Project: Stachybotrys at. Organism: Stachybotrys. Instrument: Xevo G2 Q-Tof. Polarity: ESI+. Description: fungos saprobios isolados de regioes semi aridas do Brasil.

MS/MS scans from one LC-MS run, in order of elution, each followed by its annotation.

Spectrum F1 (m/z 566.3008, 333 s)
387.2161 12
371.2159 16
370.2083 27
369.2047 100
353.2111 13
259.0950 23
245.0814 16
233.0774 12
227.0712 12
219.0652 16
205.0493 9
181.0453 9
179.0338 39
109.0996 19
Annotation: Ion C29H44NO10+, likely [M+NH4]+ of C29H40O10; structure open.
Annotated peaks: m/z 387.2161 C23H31O5+; m/z 369.2047 C23H29O4+; m/z 353.2111 C23H29O3+; m/z 259.0950 C15H15O4+; m/z 245.0814 C14H13O4+; m/z 227.0712 C14H11O3+; m/z 219.0652 C12H11O4+; m/z 205.0493 C11H9O4+; m/z 179.0338 C9H7O4+

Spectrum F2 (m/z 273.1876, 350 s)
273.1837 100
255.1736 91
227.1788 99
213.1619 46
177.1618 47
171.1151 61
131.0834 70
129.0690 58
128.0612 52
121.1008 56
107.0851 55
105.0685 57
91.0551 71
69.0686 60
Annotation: The ion is C18H25O2+.
Annotated peaks: m/z 273.1837 C18H25O2+ (precursor); m/z 255.1736 C18H23O+ (loss of H2O); m/z 227.1788 C17H23+ (loss of CH2O2); m/z 213.1619 C16H21+ (loss of C2H4O2); m/z 129.0690 C10H9+; m/z 128.0612 C10H8+•; m/z 121.1008 C9H13+; m/z 107.0851 C8H11+; m/z 91.0551 C7H7+

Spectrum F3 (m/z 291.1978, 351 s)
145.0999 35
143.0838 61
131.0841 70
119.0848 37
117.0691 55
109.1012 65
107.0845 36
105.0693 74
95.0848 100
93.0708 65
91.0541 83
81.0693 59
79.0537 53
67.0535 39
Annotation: The ion is C18H27O3+.
Annotated peaks: m/z 145.0999 C11H13+; m/z 119.0848 C9H11+; m/z 117.0691 C9H9+; m/z 109.1012 C8H13+; m/z 107.0845 C8H11+; m/z 105.0693 C8H9+; m/z 95.0848 C7H11+; m/z 93.0708 C7H9+; m/z 91.0541 C7H7+; m/z 81.0693 C6H9+; m/z 79.0537 C6H7+; m/z 67.0535 C5H7+

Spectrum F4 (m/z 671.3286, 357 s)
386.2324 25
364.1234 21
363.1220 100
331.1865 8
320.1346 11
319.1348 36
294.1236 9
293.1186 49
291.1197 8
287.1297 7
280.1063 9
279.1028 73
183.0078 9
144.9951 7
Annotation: Unassigned.

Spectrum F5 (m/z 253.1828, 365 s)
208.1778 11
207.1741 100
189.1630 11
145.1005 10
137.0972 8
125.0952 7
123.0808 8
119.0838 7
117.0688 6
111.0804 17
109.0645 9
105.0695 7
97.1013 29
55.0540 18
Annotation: Ion C15H25O3+, likely [M+H]+ of C15H24O3; structure open.
Annotated peaks: m/z 207.1741 C14H23O+ (loss of CH2O2); m/z 189.1630 C14H21+ (loss of CH2O2 + H2O); m/z 125.0952 C8H13O+; m/z 123.0808 C8H11O+; m/z 117.0688 C9H9+; m/z 111.0804 C7H11O+; m/z 109.0645 C7H9O+; m/z 105.0695 C8H9+; m/z 97.1013 C7H13+; m/z 55.0540 C4H7+
